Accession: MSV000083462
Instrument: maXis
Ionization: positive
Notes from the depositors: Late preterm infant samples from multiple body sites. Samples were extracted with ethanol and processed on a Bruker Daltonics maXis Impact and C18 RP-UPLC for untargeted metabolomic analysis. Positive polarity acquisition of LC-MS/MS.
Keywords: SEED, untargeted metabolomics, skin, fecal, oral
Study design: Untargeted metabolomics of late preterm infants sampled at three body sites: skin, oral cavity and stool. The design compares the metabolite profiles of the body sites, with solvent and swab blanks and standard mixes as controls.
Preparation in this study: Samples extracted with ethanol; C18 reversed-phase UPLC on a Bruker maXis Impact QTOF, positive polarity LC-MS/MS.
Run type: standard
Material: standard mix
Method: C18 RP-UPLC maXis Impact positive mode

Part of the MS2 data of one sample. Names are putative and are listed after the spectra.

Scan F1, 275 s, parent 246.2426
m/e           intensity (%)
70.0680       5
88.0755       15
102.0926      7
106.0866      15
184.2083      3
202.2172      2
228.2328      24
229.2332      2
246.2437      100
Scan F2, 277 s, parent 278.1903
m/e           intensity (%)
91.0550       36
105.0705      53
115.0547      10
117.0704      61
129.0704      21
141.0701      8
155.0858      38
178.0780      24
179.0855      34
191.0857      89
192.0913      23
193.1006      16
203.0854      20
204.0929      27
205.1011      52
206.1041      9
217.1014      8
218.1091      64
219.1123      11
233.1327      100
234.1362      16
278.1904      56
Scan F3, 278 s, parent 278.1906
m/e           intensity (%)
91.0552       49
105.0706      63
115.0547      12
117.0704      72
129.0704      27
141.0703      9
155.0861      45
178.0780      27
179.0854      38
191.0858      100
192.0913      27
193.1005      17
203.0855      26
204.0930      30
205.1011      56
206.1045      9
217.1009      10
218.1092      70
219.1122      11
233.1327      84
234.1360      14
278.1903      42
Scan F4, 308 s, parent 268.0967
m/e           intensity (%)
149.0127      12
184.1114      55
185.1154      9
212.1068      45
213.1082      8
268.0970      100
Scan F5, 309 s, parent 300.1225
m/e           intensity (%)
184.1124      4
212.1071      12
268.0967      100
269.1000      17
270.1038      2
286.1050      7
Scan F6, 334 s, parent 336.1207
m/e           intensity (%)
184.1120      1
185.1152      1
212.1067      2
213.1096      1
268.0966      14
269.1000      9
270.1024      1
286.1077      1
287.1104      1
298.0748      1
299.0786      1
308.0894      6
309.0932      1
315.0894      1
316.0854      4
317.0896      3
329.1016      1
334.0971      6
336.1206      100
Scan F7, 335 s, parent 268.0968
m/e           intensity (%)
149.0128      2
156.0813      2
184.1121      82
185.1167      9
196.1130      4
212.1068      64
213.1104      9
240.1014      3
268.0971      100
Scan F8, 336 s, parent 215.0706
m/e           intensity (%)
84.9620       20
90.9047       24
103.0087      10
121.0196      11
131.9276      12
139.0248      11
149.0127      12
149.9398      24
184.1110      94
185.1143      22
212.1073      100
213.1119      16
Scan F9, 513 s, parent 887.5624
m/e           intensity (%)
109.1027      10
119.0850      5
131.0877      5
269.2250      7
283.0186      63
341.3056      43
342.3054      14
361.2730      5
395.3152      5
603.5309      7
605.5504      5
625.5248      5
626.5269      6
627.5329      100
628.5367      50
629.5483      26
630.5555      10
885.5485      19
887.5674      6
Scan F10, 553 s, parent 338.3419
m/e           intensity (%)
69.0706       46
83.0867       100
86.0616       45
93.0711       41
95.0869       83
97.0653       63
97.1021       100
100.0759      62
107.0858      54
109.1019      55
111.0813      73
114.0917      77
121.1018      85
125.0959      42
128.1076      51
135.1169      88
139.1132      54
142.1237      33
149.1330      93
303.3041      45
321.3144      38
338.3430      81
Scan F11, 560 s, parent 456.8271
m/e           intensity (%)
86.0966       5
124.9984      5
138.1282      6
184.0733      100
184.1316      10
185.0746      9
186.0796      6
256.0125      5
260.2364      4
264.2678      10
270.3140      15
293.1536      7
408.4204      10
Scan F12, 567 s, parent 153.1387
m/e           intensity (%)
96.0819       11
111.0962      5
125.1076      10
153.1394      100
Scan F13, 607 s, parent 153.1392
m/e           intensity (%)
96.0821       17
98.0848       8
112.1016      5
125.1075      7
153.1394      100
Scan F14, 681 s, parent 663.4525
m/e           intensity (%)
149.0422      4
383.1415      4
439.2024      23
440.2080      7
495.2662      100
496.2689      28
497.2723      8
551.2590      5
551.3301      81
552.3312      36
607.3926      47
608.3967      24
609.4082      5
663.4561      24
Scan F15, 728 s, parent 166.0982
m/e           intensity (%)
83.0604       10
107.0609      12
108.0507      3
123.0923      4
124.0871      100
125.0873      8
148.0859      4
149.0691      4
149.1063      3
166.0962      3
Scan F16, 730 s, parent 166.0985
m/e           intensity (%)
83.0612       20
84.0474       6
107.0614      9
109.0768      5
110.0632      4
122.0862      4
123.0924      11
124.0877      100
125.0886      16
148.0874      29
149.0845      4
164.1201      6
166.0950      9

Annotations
F1 (246.2426): Ion formula C14H32NO2+; adduct and structure open. Class: Fatty Acyls.
F2 (278.1903): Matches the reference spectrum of Amitriptyline. Formula C20H23N, ion [M+H]+, structure CN(C)CCC=C1c2ccccc2CCc2ccccc21. Belongs to Dibenzocycloheptenes.
F3 (278.1906): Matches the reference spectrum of Amitriptyline. Formula C20H23N, ion [M+H]+, structure CN(C)CCC=C1c2ccccc2CCc2ccccc21. Belongs to Dibenzocycloheptenes.
F4 (268.0967): Ion formula C16H14NO3+; adduct and structure open. Class: Coumarins and derivatives. Confidence 0.96.
Structure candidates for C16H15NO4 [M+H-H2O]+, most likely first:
  Coumarin 343, O=C(O)c1cc2cc3c4c(c2oc1=O)CCCN4CCC3, p=0.30
  other, p=0.70
F5 (300.1225): C17H18NO4+; most likely C17H17NO4 as [M+H]+. No structure assigned. Class: Coumarins and derivatives.
Structure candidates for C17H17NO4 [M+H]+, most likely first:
  COC(=O)c1cc2cc3c4c(c2oc1=O)CCCN4CCC3 (in silico), p=0.20
  other, p=0.80
F6 (336.1207): Coumarin 314, CCOC(=O)c1cc2cc3c4c(c2oc1=O)CCCN4CCC3; C18H19NO4, [M+Na]+. No standard was run. Class: Coumarins and derivatives.
Structure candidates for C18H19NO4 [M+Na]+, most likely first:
  Coumarin 314, CCOC(=O)c1cc2cc3c4c(c2oc1=O)CCCN4CCC3, p=0.93
  other, p=0.07
F7 (268.0968): Ion formula C16H14NO3+; adduct and structure open. Class: Coumarins and derivatives. Confidence 0.99.
F8 (215.0706): Unassigned.
F9 (887.5624): C47H84O13P+; most likely C47H83O13P as [M+H]+. No structure assigned. Class: Glycerophospholipids. Confidence 0.90.
F10 (338.3419): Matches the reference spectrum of FA 22:1 amide: C22H43NO, ion [M+H]+. (fatty acid amide)
F11 (456.8271): Unknown.
F12 (153.1387): Ion formula C9H17N2+; adduct and structure open. Class: Azepanes. Confidence 1.00.
F13 (153.1392): Ion formula C9H17N2+; adduct and structure open. Class: Azepanes. Confidence 1.00.
F14 (663.4525): C42H63O4P, seen as [M+H]+. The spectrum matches Tris(2,4-di-tert-butylphenyl)phosphate, C(C)(C)(C)c1ccc(OP(=O)(Oc2ccc(C(C)(C)C)cc2C(C)(C)C)Oc2ccc(C(C)(C)C)cc2C(C)(C)C)c(C(C)(C)C)c1 (MSI level 2). Belongs to Organic acids and derivatives > Organic phosphoric acids and derivatives.
F15 (166.0982): C8H12N3O+; most likely C8H11N3O as [M+H]+. No structure assigned. Class: Organonitrogen compounds.
Structure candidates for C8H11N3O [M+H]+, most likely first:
  N-(4,6-dimethylpyrimidin-2-yl)acetamide, CC(=O)Nc1nc(C)cc(C)n1, p=0.05
  N-(2,5-dimethylpyrimidin-4-yl)acetamide, CC(=O)Nc1nc(C)ncc1C (in silico), p=0.05
  other, p=0.90
F16 (166.0985): C8H12N3O+; most likely C8H11N3O as [M+H]+. No structure assigned. Class: Organonitrogen compounds. Confidence 0.93.
Structure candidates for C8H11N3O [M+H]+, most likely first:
  N-(4,6-dimethylpyrimidin-2-yl)acetamide, CC(=O)Nc1nc(C)cc(C)n1, p=0.05
  N-(2,5-dimethylpyrimidin-4-yl)acetamide, CC(=O)Nc1nc(C)ncc1C (in silico), p=0.05
  other, p=0.90
